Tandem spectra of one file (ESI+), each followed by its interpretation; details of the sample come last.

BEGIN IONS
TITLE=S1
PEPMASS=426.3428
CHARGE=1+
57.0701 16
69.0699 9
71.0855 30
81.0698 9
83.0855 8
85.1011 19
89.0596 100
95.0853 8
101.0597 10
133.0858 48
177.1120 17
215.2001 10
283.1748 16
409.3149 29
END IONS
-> Likely formula C21H44O7 ([M+NH4]+, ion C21H48NO7+). Class: Organooxygen compounds. Confidence 0.99. RT 368 s.
Structure candidates for C21H44O7 [M+NH4]+, most likely first: CCCCCCCCCOCCOCCOCCOCCOCCOCCO: 0.30; other: 0.70
Assigned peaks: 57.0701 C4H9+; 69.0699 C5H9+; 71.0855 C5H11+; 81.0698 C6H9+; 83.0855 C6H11+; 85.1011 C6H13+; 89.0596 C4H9O2+; 95.0853 C7H11+; 101.0597 C5H9O2+; 133.0858 C6H13O3+; 177.1120 C8H17O4+; 215.2001 C13H27O2+; 283.1748 C12H27O7+; 409.3149 C21H45O7+ (loss of NH3)

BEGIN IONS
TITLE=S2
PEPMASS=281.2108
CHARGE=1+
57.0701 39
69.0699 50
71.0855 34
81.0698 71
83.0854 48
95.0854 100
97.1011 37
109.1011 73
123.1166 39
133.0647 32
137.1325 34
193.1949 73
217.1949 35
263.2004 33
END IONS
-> Composition C17H29O3+; not identified further. Confidence 1.00. RT 382 s.
Assigned peaks: 57.0701 C4H9+; 69.0699 C5H9+; 71.0855 C5H11+; 81.0698 C6H9+; 83.0854 C6H11+; 95.0854 C7H11+; 97.1011 C7H13+; 109.1011 C8H13+; 123.1166 C9H15+; 133.0647 C9H9O+; 137.1325 C10H17+; 193.1949 C14H25+ (loss of C3H4O3); 217.1949 C16H25+ (loss of CH2O2 + H2O); 263.2004 C17H27O2+ (loss of H2O)

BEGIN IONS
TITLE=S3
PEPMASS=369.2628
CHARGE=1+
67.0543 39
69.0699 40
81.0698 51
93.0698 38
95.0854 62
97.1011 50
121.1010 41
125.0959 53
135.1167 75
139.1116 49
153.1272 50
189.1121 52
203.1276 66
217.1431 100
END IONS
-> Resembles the [M+H-H2O]+ spectrum of FA 16:1 (m/z 237.2213); the precursor differs by +C5H8O4. (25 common, 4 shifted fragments) Ion formula C21H37O5+. Treat the relationship as a lead only. RT 384 s.
Assigned peaks: 67.0543 C5H7+; 69.0699 C5H9+; 81.0698 C6H9+; 93.0698 C7H9+; 95.0854 C7H11+; 97.1011 C7H13+; 121.1010 C9H13+; 125.0959 C8H13O+; 135.1167 C10H15+; 139.1116 C9H15O+; 153.1272 C10H17O+; 189.1121 C9H17O4+; 203.1276 C10H19O4+; 217.1431 C11H21O4+

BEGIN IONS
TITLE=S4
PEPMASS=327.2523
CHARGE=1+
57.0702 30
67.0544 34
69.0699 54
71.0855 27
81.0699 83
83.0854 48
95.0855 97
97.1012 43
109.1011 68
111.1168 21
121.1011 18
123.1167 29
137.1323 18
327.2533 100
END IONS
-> Composition C19H35O4+; not identified further. Confidence 1.00. RT 384 s.
Assigned peaks: 57.0702 C4H9+; 67.0544 C5H7+; 69.0699 C5H9+; 71.0855 C5H11+; 81.0699 C6H9+; 83.0854 C6H11+; 95.0855 C7H11+; 97.1012 C7H13+; 109.1011 C8H13+; 111.1168 C8H15+; 121.1011 C9H13+; 123.1167 C9H15+; 137.1323 C10H17+; 327.2533 C19H35O4+ (precursor)

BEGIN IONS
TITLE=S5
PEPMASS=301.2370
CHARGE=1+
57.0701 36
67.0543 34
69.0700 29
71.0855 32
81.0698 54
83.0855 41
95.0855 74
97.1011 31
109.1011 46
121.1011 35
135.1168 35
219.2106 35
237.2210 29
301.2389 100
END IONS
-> Likely formula C17H32O4 ([M+H]+, ion C17H33O4+). Class: Fatty Acyls. Confidence 0.98. RT 387 s.
Structure candidates for C17H32O4 [M+H]+, most likely first: Heptadecanedioic acid, O=C(O)CCCCCCCCCCCCCCCC(=O)O: 0.46; other: 0.54
Assigned peaks: 57.0701 C4H9+; 67.0543 C5H7+; 69.0700 C5H9+; 71.0855 C5H11+; 81.0698 C6H9+; 83.0855 C6H11+; 95.0855 C7H11+; 97.1011 C7H13+; 109.1011 C8H13+; 121.1011 C9H13+; 135.1168 C10H15+; 219.2106 C16H27+ (loss of CH6O4); 237.2210 C16H29O+ (loss of CH2O2 + H2O); 301.2389 C17H33O4+ (precursor)

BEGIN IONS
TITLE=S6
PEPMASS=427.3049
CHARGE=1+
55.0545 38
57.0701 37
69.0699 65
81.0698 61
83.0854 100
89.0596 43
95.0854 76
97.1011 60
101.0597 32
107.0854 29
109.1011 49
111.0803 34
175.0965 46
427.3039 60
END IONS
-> Best ion formula, uncertain: C24H43O6+. Confidence 0.59. RT 388 s.
Assigned peaks: 55.0545 C4H7+; 57.0701 C4H9+; 69.0699 C5H9+; 81.0698 C6H9+; 83.0854 C6H11+; 95.0854 C7H11+; 97.1011 C7H13+; 101.0597 C5H9O2+; 107.0854 C8H11+; 109.1011 C8H13+; 111.0803 C7H11O+; 175.0965 C8H15O4+; 427.3039 C24H43O6+ (precursor)

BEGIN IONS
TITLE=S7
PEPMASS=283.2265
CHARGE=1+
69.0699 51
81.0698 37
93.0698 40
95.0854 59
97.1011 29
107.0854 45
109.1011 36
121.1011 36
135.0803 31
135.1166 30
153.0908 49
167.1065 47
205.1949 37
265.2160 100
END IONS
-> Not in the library, but it fragments like FA 16:1 offset by +27.9949 = +CO. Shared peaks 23, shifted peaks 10. That gives C17H30O3 ([M+H]+). The formula is firmer than the structure. RT 396 s.
Assigned peaks: 69.0699 C5H9+; 81.0698 C6H9+; 93.0698 C7H9+; 95.0854 C7H11+; 97.1011 C7H13+; 107.0854 C8H11+; 109.1011 C8H13+; 121.1011 C9H13+; 135.0803 C9H11O+; 135.1166 C10H15+; 153.0908 C9H13O2+; 167.1065 C10H15O2+; 265.2160 C17H29O2+ (loss of H2O)

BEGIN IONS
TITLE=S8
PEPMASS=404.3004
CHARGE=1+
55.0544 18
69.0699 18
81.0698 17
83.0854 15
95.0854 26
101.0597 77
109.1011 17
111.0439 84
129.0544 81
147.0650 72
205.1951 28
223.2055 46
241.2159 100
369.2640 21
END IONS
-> Likely formula C21H38O6 ([M+NH4]+, ion C21H42NO6+). Class: Fatty Acyls. Confidence 0.99. RT 398 s.
Assigned peaks: 55.0544 C4H7+; 69.0699 C5H9+; 81.0698 C6H9+; 83.0854 C6H11+; 95.0854 C7H11+; 101.0597 C5H9O2+; 109.1011 C8H13+; 111.0439 C6H7O2+; 129.0544 C6H9O3+; 147.0650 C6H11O4+; 205.1951 C15H25+; 223.2055 C15H27O+; 241.2159 C15H29O2+; 369.2640 C21H37O5+ (loss of H2O + NH3)

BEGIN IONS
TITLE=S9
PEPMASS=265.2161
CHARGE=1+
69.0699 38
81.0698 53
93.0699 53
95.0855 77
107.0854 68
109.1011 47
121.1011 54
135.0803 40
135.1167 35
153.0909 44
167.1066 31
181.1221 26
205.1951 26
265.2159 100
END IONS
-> Composition C17H29O2+; not identified further. Class: Fatty Acyls. Confidence 1.00. Co-elutes with S7, which gives this ion as a fragment: possibly formed in the source. RT 399 s.
Assigned peaks: 69.0699 C5H9+; 81.0698 C6H9+; 93.0699 C7H9+; 95.0855 C7H11+; 107.0854 C8H11+; 109.1011 C8H13+; 121.1011 C9H13+; 135.0803 C9H11O+; 135.1167 C10H15+; 153.0909 C9H13O2+; 167.1066 C10H15O2+ (loss of C7H14); 181.1221 C11H17O2+ (loss of C6H12); 205.1951 C15H25+ (loss of C2H4O2); 265.2159 C17H29O2+ (precursor)

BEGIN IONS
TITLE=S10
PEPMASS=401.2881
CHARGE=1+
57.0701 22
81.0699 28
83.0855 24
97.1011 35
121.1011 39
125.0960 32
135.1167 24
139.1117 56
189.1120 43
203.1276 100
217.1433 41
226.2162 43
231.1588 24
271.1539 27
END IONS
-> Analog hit: 16-hydroxypalmitic acid | O=C(O)CCCCCCCCCCCCCCCO | [M+H-H2O]+ | delta +146.0579 | +C6H10O4. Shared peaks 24, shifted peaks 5. That gives C22H41O6+. The link is tentative. RT 402 s.
Assigned peaks: 57.0701 C4H9+; 81.0699 C6H9+; 83.0855 C6H11+; 97.1011 C7H13+; 121.1011 C9H13+; 125.0960 C8H13O+; 135.1167 C10H15+; 139.1117 C9H15O+; 203.1276 C10H19O4+; 217.1433 C11H21O4+; 231.1588 C12H23O4+; 271.1539 C14H23O5+

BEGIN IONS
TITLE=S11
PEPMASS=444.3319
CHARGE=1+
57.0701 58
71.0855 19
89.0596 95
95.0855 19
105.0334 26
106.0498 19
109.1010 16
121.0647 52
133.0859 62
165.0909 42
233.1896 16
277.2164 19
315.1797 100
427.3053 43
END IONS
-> Composition C24H46NO6+; not identified further. Confidence 1.00. RT 403 s.
Assigned peaks: 57.0701 C4H9+; 71.0855 C5H11+; 95.0855 C7H11+; 105.0334 C7H5O+; 109.1010 C8H13+; 121.0647 C8H9O+; 165.0909 C10H13O2+; 233.1896 C16H25O+; 315.1797 C16H27O6+; 427.3053 C24H43O6+ (loss of NH3)

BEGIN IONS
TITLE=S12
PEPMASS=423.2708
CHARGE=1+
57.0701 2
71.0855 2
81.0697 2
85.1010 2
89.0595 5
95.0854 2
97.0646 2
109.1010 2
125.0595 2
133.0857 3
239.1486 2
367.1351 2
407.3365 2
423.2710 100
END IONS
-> Likely formula C22H40O6 ([M+Na]+, ion C22H40NaO6+). Confidence 0.96. RT 416 s.
Assigned peaks: 57.0701 C4H9+; 71.0855 C5H11+; 81.0697 C6H9+; 85.1010 C6H13+; 95.0854 C7H11+; 97.0646 C6H9O+; 109.1010 C8H13+; 125.0595 C7H9O2+; 239.1486 C10H23O6+; 423.2710 C22H40NaO6+ (precursor)

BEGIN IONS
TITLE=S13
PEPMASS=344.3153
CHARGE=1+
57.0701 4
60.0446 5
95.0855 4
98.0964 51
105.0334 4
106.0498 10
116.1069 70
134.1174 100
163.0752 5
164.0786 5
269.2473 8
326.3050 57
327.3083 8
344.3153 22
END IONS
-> Likely formula C20H41NO3 ([M+H]+, ion C20H42NO3+). Class: Fatty Acyls. Confidence 0.98. RT 425 s.
Structure candidates for C20H41NO3 [M+H]+, most likely first: N,N-bis(2-hydroxypropyl)tetradecanamide, CCCCCCCCCCCCCC(=O)N(CC(C)O)CC(C)O: 0.48; other: 0.52
Assigned peaks: 60.0446 C2H6NO+; 95.0855 C7H11+; 98.0964 C6H12N+; 106.0498 C3H8NO3+; 116.1069 C6H14NO+; 134.1174 C6H16NO2+; 269.2473 C17H33O2+ (loss of C3H9NO); 326.3050 C20H40NO2+ (loss of H2O); 344.3153 C20H42NO3+ (precursor)

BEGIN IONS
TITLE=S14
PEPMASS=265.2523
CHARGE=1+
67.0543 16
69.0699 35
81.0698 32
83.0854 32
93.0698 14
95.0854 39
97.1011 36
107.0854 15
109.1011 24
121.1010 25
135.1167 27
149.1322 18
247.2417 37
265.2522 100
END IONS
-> [M+H-H2O]+ of FA 18:1, C18H34O2; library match, given at the level the spectrum supports. Belongs to fatty acid. RT 426 s.
Assigned peaks: 67.0543 C5H7+; 69.0699 C5H9+; 81.0698 C6H9+; 83.0854 C6H11+; 93.0698 C7H9+; 95.0854 C7H11+; 97.1011 C7H13+; 107.0854 C8H11+; 109.1011 C8H13+; 121.1010 C9H13+; 135.1167 C10H15+; 149.1322 C11H17+; 247.2417 C18H31+ (loss of H2O); 265.2522 C18H33O+ (precursor)

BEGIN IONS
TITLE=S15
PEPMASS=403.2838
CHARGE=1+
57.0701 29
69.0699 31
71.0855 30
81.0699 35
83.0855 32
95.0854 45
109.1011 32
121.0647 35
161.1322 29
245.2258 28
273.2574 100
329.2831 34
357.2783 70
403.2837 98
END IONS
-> Composition C25H39O4+; not identified further. Confidence 0.99. RT 427 s.
Assigned peaks: 57.0701 C4H9+; 69.0699 C5H9+; 71.0855 C5H11+; 81.0699 C6H9+; 83.0855 C6H11+; 95.0854 C7H11+; 109.1011 C8H13+; 121.0647 C8H9O+; 161.1322 C12H17+; 245.2258 C18H29+; 273.2574 C20H33+; 329.2831 C23H37O+ (loss of C2H2O3); 357.2783 C24H37O2+ (loss of CH2O2); 403.2837 C25H39O4+ (precursor)

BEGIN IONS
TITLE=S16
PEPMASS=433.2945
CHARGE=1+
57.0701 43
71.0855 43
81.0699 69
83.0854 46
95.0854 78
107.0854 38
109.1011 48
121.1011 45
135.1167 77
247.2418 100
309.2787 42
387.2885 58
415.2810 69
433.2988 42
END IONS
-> Composition C26H41O5+; not identified further. Confidence 0.96. RT 427 s.
Assigned peaks: 57.0701 C4H9+; 71.0855 C5H11+; 81.0699 C6H9+; 83.0854 C6H11+; 95.0854 C7H11+; 107.0854 C8H11+; 109.1011 C8H13+; 121.1011 C9H13+; 135.1167 C10H15+; 247.2418 C18H31+; 309.2787 C20H37O2+; 387.2885 C25H39O3+ (loss of CH2O2); 433.2988 C26H41O5+ (precursor)

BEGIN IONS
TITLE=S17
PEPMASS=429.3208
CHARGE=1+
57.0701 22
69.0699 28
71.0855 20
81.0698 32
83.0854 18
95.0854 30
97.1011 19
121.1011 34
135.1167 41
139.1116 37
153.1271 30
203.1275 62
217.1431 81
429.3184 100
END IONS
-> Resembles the [M+H-H2O]+ spectrum of 3-hydroxystearic acid (CCCCCCCCCCCCCCCC(O)CC(=O)O, m/z 283.2632); the precursor differs by +C6H10O4. (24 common, 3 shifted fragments) Ion formula C24H45O6+. The formula is firmer than the structure. RT 436 s.
Assigned peaks: 57.0701 C4H9+; 69.0699 C5H9+; 71.0855 C5H11+; 81.0698 C6H9+; 83.0854 C6H11+; 95.0854 C7H11+; 97.1011 C7H13+; 121.1011 C9H13+; 135.1167 C10H15+; 139.1116 C9H15O+; 153.1271 C10H17O+; 203.1275 C10H19O4+; 217.1431 C11H21O4+; 429.3184 C24H45O6+ (precursor)

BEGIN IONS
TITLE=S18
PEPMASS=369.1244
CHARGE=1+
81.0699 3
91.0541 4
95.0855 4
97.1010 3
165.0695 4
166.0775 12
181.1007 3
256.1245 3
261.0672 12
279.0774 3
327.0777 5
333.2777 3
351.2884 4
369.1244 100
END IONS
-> Likely formula C21H21O4P ([M+H]+, ion C21H22O4P+). Class: Organic phosphoric acids and derivatives. Confidence 0.92. RT 443 s.
Structure candidates for C21H21O4P [M+H]+, most likely first: Tri-o-tolyl phosphate, Cc1ccccc1OP(=O)(Oc1ccccc1C)Oc1ccccc1C: 0.30; Tris(4-methylphenyl) phosphate, Cc1ccc(OP(=O)(Oc2ccc(C)cc2)Oc2ccc(C)cc2)cc1: 0.30; Tri-m-Tolyl Phosphate, Cc1cccc(OP(=O)(Oc2cccc(C)c2)Oc2cccc(C)c2)c1: 0.10; other: 0.30
Assigned peaks: 81.0699 C6H9+; 91.0541 C7H7+; 95.0855 C7H11+; 97.1010 C7H13+; 165.0695 C13H9+; 166.0775 C13H10+•; 181.1007 C14H13+; 256.1245 C20H16+•; 261.0672 C14H14O3P+; 279.0774 C14H16O4P+ (loss of C7H6); 327.0777 C18H16O4P+ (loss of C3H6); 369.1244 C21H22O4P+ (precursor)

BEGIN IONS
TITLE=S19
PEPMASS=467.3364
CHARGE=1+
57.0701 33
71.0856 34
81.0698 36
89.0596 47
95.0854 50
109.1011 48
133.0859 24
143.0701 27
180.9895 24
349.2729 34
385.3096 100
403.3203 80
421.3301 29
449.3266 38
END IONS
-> Best ion formula, uncertain: C27H47O6+. Confidence 0.89. RT 455 s.
Assigned peaks: 57.0701 C4H9+; 71.0856 C5H11+; 81.0698 C6H9+; 95.0854 C7H11+; 109.1011 C8H13+; 143.0701 C7H11O3+; 349.2729 C22H37O3+; 385.3096 C26H41O2+ (loss of CH6O4); 403.3203 C26H43O3+ (loss of CH2O2 + H2O); 421.3301 C26H45O4+ (loss of CH2O2); 449.3266 C27H45O5+ (loss of H2O)

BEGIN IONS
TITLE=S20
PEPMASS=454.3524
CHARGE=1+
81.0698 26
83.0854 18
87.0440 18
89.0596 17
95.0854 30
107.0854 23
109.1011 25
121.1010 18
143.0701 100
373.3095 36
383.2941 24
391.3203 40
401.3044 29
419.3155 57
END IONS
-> Composition C26H48NO5+; not identified further. Confidence 0.96. RT 459 s.
Assigned peaks: 81.0698 C6H9+; 83.0854 C6H11+; 87.0440 C4H7O2+; 95.0854 C7H11+; 107.0854 C8H11+; 109.1011 C8H13+; 121.1010 C9H13+; 143.0701 C7H11O3+; 373.3095 C25H41O2+ (loss of CH7NO3); 383.2941 C26H39O2+ (loss of H9NO3); 391.3203 C25H43O3+ (loss of CH5NO2); 401.3044 C26H41O3+ (loss of 2 H2O + NH3); 419.3155 C26H43O4+ (loss of H2O + NH3)

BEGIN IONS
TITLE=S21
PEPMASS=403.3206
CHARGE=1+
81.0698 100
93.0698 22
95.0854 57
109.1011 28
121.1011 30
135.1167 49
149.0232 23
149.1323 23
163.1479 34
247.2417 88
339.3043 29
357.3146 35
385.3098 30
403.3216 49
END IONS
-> Composition C26H43O3+; not identified further. Confidence 1.00. RT 459 s.
Assigned peaks: 81.0698 C6H9+; 93.0698 C7H9+; 95.0854 C7H11+; 109.1011 C8H13+; 121.1011 C9H13+; 135.1167 C10H15+; 149.0232 C8H5O3+; 149.1323 C11H17+; 163.1479 C12H19+; 247.2417 C18H31+; 339.3043 C25H39+ (loss of CH2O2 + H2O); 357.3146 C25H41O+ (loss of CH2O2); 385.3098 C26H41O2+ (loss of H2O); 403.3216 C26H43O3+ (precursor)

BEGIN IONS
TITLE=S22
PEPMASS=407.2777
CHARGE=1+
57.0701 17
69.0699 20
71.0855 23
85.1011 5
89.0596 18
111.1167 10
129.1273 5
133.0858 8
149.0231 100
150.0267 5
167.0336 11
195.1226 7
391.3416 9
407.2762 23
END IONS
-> Likely formula C24H38O5 ([M+H]+, ion C24H39O5+). Class: Benzene and substituted derivatives. Confidence 0.93. RT 460 s.
Assigned peaks: 57.0701 C4H9+; 69.0699 C5H9+; 71.0855 C5H11+; 85.1011 C6H13+; 111.1167 C8H15+; 129.1273 C8H17O+; 149.0231 C8H5O3+; 167.0336 C8H7O4+; 195.1226 C8H19O5+; 407.2762 C24H39O5+ (precursor)

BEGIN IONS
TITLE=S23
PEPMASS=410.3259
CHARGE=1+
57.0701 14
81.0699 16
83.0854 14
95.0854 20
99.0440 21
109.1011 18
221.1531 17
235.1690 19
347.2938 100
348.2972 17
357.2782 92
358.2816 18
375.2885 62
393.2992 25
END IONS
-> Likely formula C24H40O4 ([M+NH4]+, ion C24H44NO4+). Confidence 0.99. RT 465 s.
Assigned peaks: 57.0701 C4H9+; 81.0699 C6H9+; 83.0854 C6H11+; 95.0854 C7H11+; 99.0440 C5H7O2+; 109.1011 C8H13+; 221.1531 C14H21O2+; 235.1690 C15H23O2+; 347.2938 C23H39O2+ (loss of CH5NO2); 357.2782 C24H37O2+ (loss of 2 H2O + NH3); 375.2885 C24H39O3+ (loss of H2O + NH3); 393.2992 C24H41O4+ (loss of NH3)

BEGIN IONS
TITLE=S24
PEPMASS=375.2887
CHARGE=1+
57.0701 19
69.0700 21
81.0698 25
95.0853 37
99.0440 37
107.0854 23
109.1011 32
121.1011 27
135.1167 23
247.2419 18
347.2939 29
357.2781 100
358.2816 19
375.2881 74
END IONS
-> Composition C24H39O3+; not identified further. Confidence 0.99. May be an in-source fragment of S23. RT 468 s.
Assigned peaks: 57.0701 C4H9+; 69.0700 C5H9+; 81.0698 C6H9+; 95.0853 C7H11+; 99.0440 C5H7O2+; 107.0854 C8H11+; 109.1011 C8H13+; 121.1011 C9H13+; 135.1167 C10H15+; 247.2419 C18H31+; 347.2939 C23H39O2+ (loss of CO); 357.2781 C24H37O2+ (loss of H2O); 375.2881 C24H39O3+ (precursor)

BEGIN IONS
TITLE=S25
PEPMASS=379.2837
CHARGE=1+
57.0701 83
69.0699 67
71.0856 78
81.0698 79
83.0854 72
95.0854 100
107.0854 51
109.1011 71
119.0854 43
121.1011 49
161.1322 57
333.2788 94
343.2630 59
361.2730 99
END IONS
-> Composition C23H39O4+; not identified further. Confidence 1.00. RT 474 s.
Assigned peaks: 57.0701 C4H9+; 69.0699 C5H9+; 71.0856 C5H11+; 81.0698 C6H9+; 83.0854 C6H11+; 95.0854 C7H11+; 107.0854 C8H11+; 109.1011 C8H13+; 119.0854 C9H11+; 121.1011 C9H13+; 161.1322 C12H17+; 333.2788 C22H37O2+ (loss of CH2O2); 343.2630 C23H35O2+ (loss of 2 H2O); 361.2730 C23H37O3+ (loss of H2O)

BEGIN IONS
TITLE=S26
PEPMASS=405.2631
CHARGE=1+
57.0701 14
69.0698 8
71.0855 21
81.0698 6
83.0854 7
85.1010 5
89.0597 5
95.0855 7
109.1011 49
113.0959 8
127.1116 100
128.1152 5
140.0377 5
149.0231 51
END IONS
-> Likely formula C24H36O5 ([M+H]+, ion C24H37O5+). Class: Benzene and substituted derivatives. Confidence 0.96. RT 475 s.
Assigned peaks: 57.0701 C4H9+; 69.0698 C5H9+; 71.0855 C5H11+; 81.0698 C6H9+; 83.0854 C6H11+; 85.1010 C6H13+; 95.0855 C7H11+; 109.1011 C8H13+; 113.0959 C7H13O+; 127.1116 C8H15O+; 149.0231 C8H5O3+

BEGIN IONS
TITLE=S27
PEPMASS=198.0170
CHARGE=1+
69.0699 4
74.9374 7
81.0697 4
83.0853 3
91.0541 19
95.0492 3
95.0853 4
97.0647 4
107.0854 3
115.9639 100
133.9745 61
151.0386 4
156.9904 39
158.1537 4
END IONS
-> Not annotated. RT 476 s.

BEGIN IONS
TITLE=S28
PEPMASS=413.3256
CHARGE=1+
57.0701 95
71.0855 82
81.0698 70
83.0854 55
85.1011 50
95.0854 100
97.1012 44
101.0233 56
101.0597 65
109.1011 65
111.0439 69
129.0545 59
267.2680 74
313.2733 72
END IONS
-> Best ion formula, uncertain: C24H45O5+. This ion alone may not settle the call. Confidence 0.78. RT 478 s.
Assigned peaks: 57.0701 C4H9+; 71.0855 C5H11+; 81.0698 C6H9+; 83.0854 C6H11+; 85.1011 C6H13+; 95.0854 C7H11+; 97.1012 C7H13+; 101.0233 C4H5O3+; 101.0597 C5H9O2+; 109.1011 C8H13+; 111.0439 C6H7O2+; 129.0545 C6H9O3+; 267.2680 C18H35O+; 313.2733 C19H37O3+

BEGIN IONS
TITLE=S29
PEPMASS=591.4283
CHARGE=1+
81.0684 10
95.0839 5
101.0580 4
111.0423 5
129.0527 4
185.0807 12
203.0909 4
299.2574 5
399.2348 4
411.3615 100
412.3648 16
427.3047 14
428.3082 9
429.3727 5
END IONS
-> Not annotated. RT 479 s.

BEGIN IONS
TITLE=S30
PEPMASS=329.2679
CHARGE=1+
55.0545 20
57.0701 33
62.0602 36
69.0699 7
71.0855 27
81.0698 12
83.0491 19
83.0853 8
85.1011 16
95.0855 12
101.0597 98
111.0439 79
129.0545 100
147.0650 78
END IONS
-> Likely formula C19H36O4 ([M+H]+, ion C19H37O4+). Class: Fatty Acyls. Confidence 0.95. RT 489 s.
Assigned peaks: 55.0545 C4H7+; 57.0701 C4H9+; 69.0699 C5H9+; 71.0855 C5H11+; 81.0698 C6H9+; 83.0491 C5H7O+; 83.0853 C6H11+; 85.1011 C6H13+; 95.0855 C7H11+; 101.0597 C5H9O2+; 111.0439 C6H7O2+; 129.0545 C6H9O3+; 147.0650 C6H11O4+

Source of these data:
Source given for the study: built environment
MS platform: Q Exactive
Material: plastic surface swab
Extract: 50% ethanol
Method: C18 positive ESI Q Exactive Plus
Surface location: elevator_floorButton
Setting: research building
Project: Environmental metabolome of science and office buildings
Keywords: built environment
